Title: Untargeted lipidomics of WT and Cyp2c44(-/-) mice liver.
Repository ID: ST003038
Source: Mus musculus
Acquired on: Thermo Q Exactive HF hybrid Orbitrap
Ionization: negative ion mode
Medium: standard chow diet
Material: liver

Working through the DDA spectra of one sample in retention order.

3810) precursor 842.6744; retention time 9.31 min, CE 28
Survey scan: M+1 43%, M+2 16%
strong (>30%): 59.0141 [C2H3O2-] 71.0131 [C3H3O2-] 796.6692 [C47H90NO8- (loss of CH2O2)]
medium (5-30%): 89.0246 [C3H5O3-] 101.0248 [C4H5O3-] 113.0248 [C5H5O3-] 119.0354 [C4H7O4-] 353.3429 [C23H45O2-] 378.3749 [C25H48NO-] 634.6146 [C41H80NO3-] 797.6717
weak (<5%): 85.0295 237.2225 [C16H29O-] 352.3600
Annotation?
Ion formula C48H92NO10-; adduct and structure open. Confidence 1.00.

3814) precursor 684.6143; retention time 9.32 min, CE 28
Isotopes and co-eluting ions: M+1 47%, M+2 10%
strong (>30%): 638.6100 [C40H80NO4- (loss of CH2O2)]
medium (5-30%): 255.2337 [C16H31O2-] 267.2332 [C17H31O2-] 338.3435 [C22H44NO-] 339.3270 [C22H43O2-] 364.3588 [C24H46NO-] 380.3541 [C24H46NO2-] 382.3699 [C24H48NO2-] 394.3696 [C25H48NO2-] 639.6124
weak (<5%): 70.9562 225.2233 383.3745 602.5925
Which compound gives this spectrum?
Ion formula C41H82NO6-; adduct and structure open. Class: Sphingolipids. Confidence 1.00.

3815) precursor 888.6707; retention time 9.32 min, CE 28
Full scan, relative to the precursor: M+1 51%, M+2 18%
strong (>30%): 281.2491 [C18H33O2-] 309.2808 [C20H37O2-] 337.3123 [C22H41O2-] 339.3273 [C22H43O2-] 828.6511 [C47H91NO8P- (loss of C2H4O2)]
medium (5-30%): 78.9586 [O3P-] 168.0432 [C4H11NO4P-] 253.2177 [C16H29O2-] 255.2333 [C16H31O2-] 283.2648 [C18H35O2-] 311.2970 [C20H39O2-] 365.3429 [C24H45O2-] 829.6483 888.6648 [precursor]
What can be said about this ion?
PC 40:1, C48H94NO8P, [M+HCOO]-; phosphatidylcholine by its class-specific fragments. Sum composition; the individual chains are not resolved.

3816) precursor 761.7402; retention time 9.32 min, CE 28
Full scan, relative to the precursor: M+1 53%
strong (>30%): 761.7409 [precursor]
medium (5-30%): 255.2334 [C16H31O2-] 327.2336 699.7412 [C49H95O- (loss of CH2O3)] 743.7296 [C50H95O3- (loss of H2O)]
weak (<5%): 59.0139 [C2H3O2-] 78.9587 140.0123 283.2390 300.9474 310.2858 311.2849 700.7377 744.7344
What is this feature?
Likely formula C50H98O4 ([M-H]-, ion C50H97O4-). Class: Fatty Acyls. Confidence 0.95.

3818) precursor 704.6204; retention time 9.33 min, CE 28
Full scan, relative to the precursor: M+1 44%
strong (>30%): 658.6150 [C43H80NO3- (loss of CH2O2)]
medium (5-30%): 235.2073 [C16H27O-] 361.3487 [C25H45O-] 390.3775 402.3745 [C27H48NO-] 404.3908 [C27H50NO-] 628.6047 [C42H78NO2- (loss of C2H4O3)] 658.7374 659.6120
weak (<5%): 130.9608 217.2194 217.2422 285.2317 626.5894
Which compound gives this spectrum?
Ion formula C44H82NO5-; adduct and structure open. Class: Sphingolipids. Confidence 1.00.

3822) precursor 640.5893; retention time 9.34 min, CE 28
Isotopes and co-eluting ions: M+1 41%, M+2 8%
strong (>30%): 594.5836 [C38H76NO3- (loss of CH2O2)]
medium (5-30%): 293.2851 [C20H37O-] 310.3132 [C20H40NO-] 336.3281 [C22H42NO-] 546.5633 [C37H72NO- (loss of C2H6O4)] 595.5871 640.5983
weak (<5%): 66.0647 239.2380 [C16H31O-] 300.9436 311.2957 337.3308 352.3214 [C22H42NO2-] 562.5559 [C37H72NO2- (loss of C2H6O3)]
What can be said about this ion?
Ion formula C39H78NO5-; adduct and structure open. Class: Sphingolipids. Confidence 1.00.

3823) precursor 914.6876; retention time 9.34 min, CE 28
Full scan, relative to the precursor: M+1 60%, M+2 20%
strong (>30%): 279.2334 [C18H31O2-] 367.3587 [C24H47O2-] 854.6660 [C49H93NO8P- (loss of C2H4O2)]
medium (5-30%): 112.9860 280.2373 281.2483 [C18H33O2-] 855.6696 870.8755 914.6818 [precursor]
weak (<5%): 78.9587 168.0434 [C4H11NO4P-] 224.0692 307.2645 368.3622
Identity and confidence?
Head-group and chain ions give phosphatidylcholine: PC 18:2_24:0, C50H96NO8P, [M+HCOO]-. Double-bond positions are not determined.

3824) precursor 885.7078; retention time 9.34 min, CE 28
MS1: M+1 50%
strong (>30%): 78.9587 [O3P-] 168.0434 [C4H11NO4P-] 825.6873 [C48H94N2O6P- (loss of C2H4O2)]
medium (5-30%): 241.0123 [C6H10O8P-] 283.2647 [C18H35O2-] 303.2342 [C20H31O2-] 826.6906 885.7112 [precursor]
weak (<5%): 96.9701 152.9958 223.0023 284.2682 419.2589 825.8227
What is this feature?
Fragments are those of a sphingomyelin. Mass fits SM 44:2;O2, C49H97N2O6P, as [M+HCOO]-. Only the total of carbons and double bonds is known.

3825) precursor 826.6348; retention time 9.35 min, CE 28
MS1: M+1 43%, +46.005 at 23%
strong (>30%): 281.2491 [C18H33O2-] 337.3122 [C22H41O2-] 365.3430 [C24H45O2-] 826.6354 [precursor]
medium (5-30%): 78.9587 [O3P-] 140.0121 [C2H7NO4P-] 255.2335 [C16H31O2-] 300.9639 303.2336 [C20H31O2-] 309.2809 [C20H37O2-] 335.2965 [C22H39O2-] 363.3274 [C24H43O2-] 366.3465 766.5375
Identity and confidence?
[M-H]- of PE 42:2, C47H90NO8P (rule-based lipid annotation). Only the total of carbons and double bonds is known.

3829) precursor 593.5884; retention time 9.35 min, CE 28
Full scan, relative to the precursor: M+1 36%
strong (>30%): 593.5891 [precursor]
medium (5-30%): 59.0140 [C2H3O2-] 73.0290 [C3H5O2-] 547.5819 [C38H75O- (loss of CH2O2)]
weak (<5%): 57.0348 [C3H5O-] 65.9543 65.9577 82.9170 137.0490 300.9493 532.1733 533.5327 [C36H69O2- (loss of C3H8O)] 548.5930
What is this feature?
Ion formula C39H77O3-; adduct and structure open. Class: Fatty Acyls. Confidence 0.93.

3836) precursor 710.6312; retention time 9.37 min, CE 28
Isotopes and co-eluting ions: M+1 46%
strong (>30%): 664.6257 [C42H82NO4- (loss of CH2O2)]
medium (5-30%): 61.9882 255.2331 [C16H31O2-] 267.2328 [C17H31O2-] 300.9790 364.3585 [C24H46NO-] 365.3436 [C24H45O2-] 390.3741 [C26H48NO-] 406.3674 408.3859 [C26H50NO2-] 420.3838 [C27H50NO2-] 665.6294
weak (<5%): 409.3909 410.3990
Identity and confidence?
Ion formula C43H84NO6-; adduct and structure open. Confidence 1.00.

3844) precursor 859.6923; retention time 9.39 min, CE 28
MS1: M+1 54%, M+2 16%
strong (>30%): 78.9587 [O3P-] 168.0434 [C4H11NO4P-] 799.6713 [C46H92N2O6P- (loss of C2H4O2)]
medium (5-30%): 800.6747 859.6917 [precursor]
weak (<5%): 122.9854 169.0472
What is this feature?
Lipid: SM 42:1;O2 (C47H95N2O6P, [M+HCOO]-).

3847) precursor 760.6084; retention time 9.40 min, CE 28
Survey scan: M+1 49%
strong (>30%): 68.9949 [CH2NaO2-] 112.9860 [C2H2NaO4-]
Annotation?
Ion formula C44H83NNaO7-; adduct and structure open. This ion alone may not settle the call. Confidence 0.96.

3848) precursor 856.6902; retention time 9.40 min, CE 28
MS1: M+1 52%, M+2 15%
strong (>30%): 810.6847 [C48H92NO8- (loss of CH2O2)]
medium (5-30%): 71.0131 [C3H3O2-] 89.0246 [C3H5O3-] 101.0247 [C4H5O3-] 113.0248 [C5H5O3-] 119.0352 [C4H7O4-] 367.3582 [C24H47O2-] 392.3908 [C26H50NO-] 648.6305 [C42H82NO3-] 811.6870
weak (<5%): 85.0295 [C4H5O2-] 237.2231 366.3746 [C24H48NO-] 649.6354
Which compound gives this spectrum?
Ion formula C49H94NO10-; adduct and structure open. Confidence 0.99.

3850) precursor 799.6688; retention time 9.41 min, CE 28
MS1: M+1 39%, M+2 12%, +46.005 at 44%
strong (>30%): 78.9587 [O3P-] 168.0434 [C4H11NO4P-] 799.6715 [precursor]
weak (<5%): 96.9699 169.0471 337.3118 449.3145
What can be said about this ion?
Ion formula C46H92N2O6P-; adduct and structure open. This ion alone may not settle the call. Confidence 0.95.

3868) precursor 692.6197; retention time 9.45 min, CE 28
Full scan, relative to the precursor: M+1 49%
strong (>30%): 390.3746 [C26H48NO-] 646.6153 [C42H80NO3- (loss of CH2O2)]
medium (5-30%): 237.2229 [C16H29O-] 300.9768 364.3611 392.3927 406.3679 616.6037 [C41H78NO2- (loss of C2H4O3)] 646.5002 647.6202 692.6204 [precursor]
weak (<5%): 347.3338 [C24H43O-] 365.3413 598.5894
What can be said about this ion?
Ion formula C43H82NO5-; adduct and structure open. Class: Sphingolipids. Confidence 1.00.

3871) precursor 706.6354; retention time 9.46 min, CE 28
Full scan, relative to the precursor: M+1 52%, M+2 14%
strong (>30%): 660.6307 [C43H82NO3- (loss of CH2O2)]
medium (5-30%): 237.2221 [C16H29O-] 390.3752 [C26H48NO-] 404.3911 [C27H50NO-] 406.4086 630.6215 [C42H80NO2- (loss of C2H4O3)] 661.6331 706.6322 [precursor]
weak (<5%): 251.2379 263.2392 300.9510 361.3481 [C25H45O-] 378.3760 628.6033
Annotation?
Ion formula C44H84NO5-; adduct and structure open. Class: Sphingolipids. Confidence 1.00.

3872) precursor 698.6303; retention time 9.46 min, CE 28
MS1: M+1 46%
strong (>30%): 652.6255 [C41H82NO4- (loss of CH2O2)]
medium (5-30%): 255.2327 [C16H31O2-] 267.2332 [C17H31O2-] 300.9497 352.3607 353.3432 [C23H45O2-] 367.3576 [C24H47O2-] 378.3745 [C25H48NO-] 394.3698 [C25H48NO2-] 396.3848 [C25H50NO2-] 408.3860 [C26H50NO2-] 653.6274
weak (<5%): 75.0083 410.4034
Which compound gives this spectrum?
Ion formula C42H84NO6-; adduct and structure open. Confidence 1.00.

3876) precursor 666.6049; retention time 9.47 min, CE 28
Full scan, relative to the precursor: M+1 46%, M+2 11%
strong (>30%): 364.3604 [C24H46NO-] 620.5994 [C40H78NO3- (loss of CH2O2)]
medium (5-30%): 237.2217 263.2381 [C18H31O-] 321.3174 [C22H41O-] 338.3431 [C22H44NO-] 590.5887 [C39H76NO2- (loss of C2H4O3)] 621.6035 666.6042 [precursor]
weak (<5%): 68.9553 300.9453 300.9858 339.3274 [C22H43O2-] 380.3560
What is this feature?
Ion formula C41H80NO5-; adduct and structure open. Class: Sphingolipids. Confidence 1.00.

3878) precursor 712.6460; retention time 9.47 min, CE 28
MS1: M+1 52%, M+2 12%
strong (>30%): 410.4012 [C26H52NO2-] 666.6413 [C42H84NO4- (loss of CH2O2)]
medium (5-30%): 255.2331 [C16H31O2-] 267.2329 [C17H31O2-] 300.9545 366.3753 [C24H48NO-] 367.3584 [C24H47O2-] 392.3906 [C26H50NO-] 408.3859 [C26H50NO2-] 422.4015 [C27H52NO2-] 667.6437
weak (<5%): 349.3479 411.4028 630.6208 [C42H80NO2- (loss of CH6O4)]
Which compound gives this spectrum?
Ion formula C43H86NO6-; adduct and structure open. Class: Sphingolipids. Confidence 1.00.

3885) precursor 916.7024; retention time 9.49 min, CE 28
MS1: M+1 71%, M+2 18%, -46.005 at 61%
strong (>30%): 281.2489 [C18H33O2-] 367.3588 [C24H47O2-] 856.6816 [C49H95NO8P- (loss of C2H4O2)]
medium (5-30%): 168.0434 [C4H11NO4P-] 255.2342 [C16H31O2-] 282.2520 283.2649 [C18H35O2-] 365.3434 [C24H45O2-] 857.6795 916.6955 [precursor]
weak (<5%): 309.2798 [C20H37O2-] 337.3105 393.3753 [C26H49O2-] 858.8347
Best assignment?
Lipid: PC 18:1_24:0 (C50H98NO8P, [M+HCOO]-).

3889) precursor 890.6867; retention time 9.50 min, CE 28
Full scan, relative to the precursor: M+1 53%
strong (>30%): 255.2332 [C16H31O2-] 367.3591 [C24H47O2-] 830.6676 [C47H93NO8P- (loss of C2H4O2)]
medium (5-30%): 283.2651 [C18H35O2-] 300.9673 311.2970 [C20H39O2-] 339.3280 [C22H43O2-] 368.3621 801.8113 802.8105 831.6698 844.8544 872.8578 890.6862 [precursor]
Best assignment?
Level 3: PC 16:0_24:0 | C48H96NO8P | [M+HCOO]-. The spectrum gives chain length, not branching or attachment site.

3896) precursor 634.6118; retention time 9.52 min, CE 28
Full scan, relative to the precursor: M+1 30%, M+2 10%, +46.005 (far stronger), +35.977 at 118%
strong (>30%): 378.3749 [C25H48NO-] 634.6150 [precursor]
medium (5-30%): 237.2227 [C16H29O-] 263.2380 [C18H31O-] 335.3327 [C23H43O-] 352.3594 [C23H46NO-] 353.3421 [C23H45O2-] 379.3780 392.3913 [C26H50NO-] 394.3695 [C25H48NO2-] 586.5931 [C40H76NO- (loss of CH4O2)] 604.6044 [C40H78NO2- (loss of CH2O)]
weak (<5%): 349.3483 [C24H45O-] 602.5883 [C40H76NO2- (loss of CH4O)]
Best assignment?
Ion formula C41H80NO3-; adduct and structure open. Class: Sphingolipids. Confidence 1.00.

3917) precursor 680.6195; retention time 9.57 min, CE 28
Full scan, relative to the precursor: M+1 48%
strong (>30%): 634.6141 [C41H80NO3- (loss of CH2O2)]
medium (5-30%): 300.9544 335.3331 [C23H43O-] 378.3740 [C25H48NO-] 635.6207 680.6225 [precursor]
weak (<5%): 140.0378 223.2058 237.2221 [C16H29O-] 263.2377 353.3416 379.3803 392.3870 604.6018
What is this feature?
Ion formula C42H82NO5-; adduct and structure open. Class: Sphingolipids. Confidence 1.00.

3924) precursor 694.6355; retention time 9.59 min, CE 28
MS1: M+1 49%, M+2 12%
strong (>30%): 392.3908 [C26H50NO-] 648.6304 [C42H82NO3- (loss of CH2O2)]
medium (5-30%): 237.2227 [C16H29O-] 263.2380 [C18H31O-] 300.9556 349.3484 [C24H45O-] 366.3756 [C24H48NO-] 649.6340 694.6357 [precursor]
weak (<5%): 367.3575 [C24H47O2-] 393.3946 408.3861 [C26H50NO2-] 600.6088 618.6202 [C41H80NO2- (loss of C2H4O3)]
Annotation?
Ion formula C43H84NO5-; adduct and structure open. Confidence 1.00.

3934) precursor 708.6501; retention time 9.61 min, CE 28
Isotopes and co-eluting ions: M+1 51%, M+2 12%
strong (>30%): 406.4065 [C27H52NO-] 662.6466 [C43H84NO3- (loss of CH2O2)]
medium (5-30%): 237.2230 [C16H29O-] 263.2384 [C18H31O-] 363.3641 [C25H47O-] 380.3902 [C25H50NO-] 381.3735 [C25H49O2-] 422.4023 [C27H52NO2-] 632.6401 663.6483 708.6512 [precursor]
weak (<5%): 407.4093 614.6253 630.6180
Identity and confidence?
Ion formula C44H86NO5-; adduct and structure open. Class: Sphingolipids. Confidence 1.00.

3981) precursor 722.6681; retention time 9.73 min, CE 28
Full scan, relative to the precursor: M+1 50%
strong (>30%): 420.4233 [C28H54NO-] 676.6624 [C44H86NO3- (loss of CH2O2)]
medium (5-30%): 83.9640 237.2226 [C16H29O-] 255.0194 267.3141 279.2280 300.9424 300.9834 377.3795 [C26H49O-] 392.3919 [C26H50NO-] 397.1730 677.6627
What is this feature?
Ion formula C45H88NO5-; adduct and structure open. Class: Sphingolipids. Confidence 1.00.

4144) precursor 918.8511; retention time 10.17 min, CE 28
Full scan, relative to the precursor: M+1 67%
strong (>30%): 255.2330 [C16H31O2-]
medium (5-30%): 216.1719
weak (<5%): 113.8983 300.9555 470.9886
What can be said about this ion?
Ion formula C58H112NO6-; adduct and structure open. Class: Fatty Acyls. Confidence 0.94.

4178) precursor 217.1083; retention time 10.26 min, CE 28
strong (>30%): 217.1084 [precursor]
medium (5-30%): 57.0347 [C3H5O- (loss of C7H12O4)] 58.9997 59.0140 [C2H3O2- (loss of C8H14O3)] 73.0288 [C3H5O2- (loss of C7H12O3)] 87.0087 [C3H3O3- (loss of C7H14O2)] 97.0658 [C6H9O- (loss of C4H8O4)] 111.0457 [C6H7O2- (loss of C4H10O3)] 155.0339 155.0713 [C8H11O3- (loss of C2H6O2)] 155.1078 [C9H15O2- (loss of CH2O3)] 157.0511 [C7H9O4- (loss of C3H8O)] 179.1341 201.2151
Identity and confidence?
Ion formula C10H17O5-; adduct and structure open. Confidence 0.97.

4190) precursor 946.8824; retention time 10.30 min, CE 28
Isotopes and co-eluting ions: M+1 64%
strong (>30%): 255.2337 [C16H31O2-] 283.2644 [C18H35O2-]
medium (5-30%): 67.9299 95.8786 238.7524 269.2493 [C17H33O2-] 300.9660 544.8111
Annotation?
Ion formula C60H116NO6-; adduct and structure open. Class: Fatty Acyls. Confidence 0.98.
Ranked candidates for C60H117NO6 [M-H]-: 2-[bis(2-octadecanoyloxyethyl)amino]ethyl octadecanoate, CCCCCCCCCCCCCCCCCC(=O)OCCN(CCOC(=O)CCCCCCCCCCCCCCCCC)CCOC(=O)CCCCCCCCCCCCCCCCC, p=0.18 | other, p=0.82

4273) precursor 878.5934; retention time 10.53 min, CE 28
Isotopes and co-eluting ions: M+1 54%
strong (>30%): 283.2684 818.5701 [C47H81NO8P- (loss of C2H4O2)]
medium (5-30%): 78.9585 [O3P-] 246.7491 300.9648 327.2329 [C22H31O2-] 819.5654 878.5925 [precursor]
Best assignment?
Likely formula C48H84NO8P ([M+HCOO]-, ion C49H85NO10P-). Class: Glycerophospholipids. Confidence 1.00.

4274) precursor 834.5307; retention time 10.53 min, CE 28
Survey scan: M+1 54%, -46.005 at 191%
strong (>30%): 152.9960 [C3H6O5P-] 283.2653 [C18H35O2-] 834.5260 [precursor]
medium (5-30%): 67.9539 78.9587 [O3P-] 281.2495 [C18H33O2-] 284.2677 300.9593 327.2306 [C15H36O5P-] 419.2568 [C21H40O6P-] 484.8457 747.4974 [C43H72O8P- (loss of C3H5NO2)]
What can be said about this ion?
Ion formula C46H77NO10P-; adduct and structure open. Class: Glycerophospholipids. Confidence 0.98.

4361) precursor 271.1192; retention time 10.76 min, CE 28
strong (>30%): 59.0141 [C2H3O2-] 253.1816 271.1186 [precursor]
medium (5-30%): 57.0347 [C3H5O-] 73.0288 [C3H5O2- (loss of C10H14O4)] 75.0080 [C2H3O3- (loss of C11H16O3)] 87.0090 [C3H3O3- (loss of C10H16O3)] 97.0659 [C6H9O- (loss of C7H10O5)] 209.1912 213.1496 225.2223 227.1285 [C12H19O4- (loss of CO2)]
What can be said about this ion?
Ion formula C13H19O6-; adduct and structure open. Confidence 0.98.
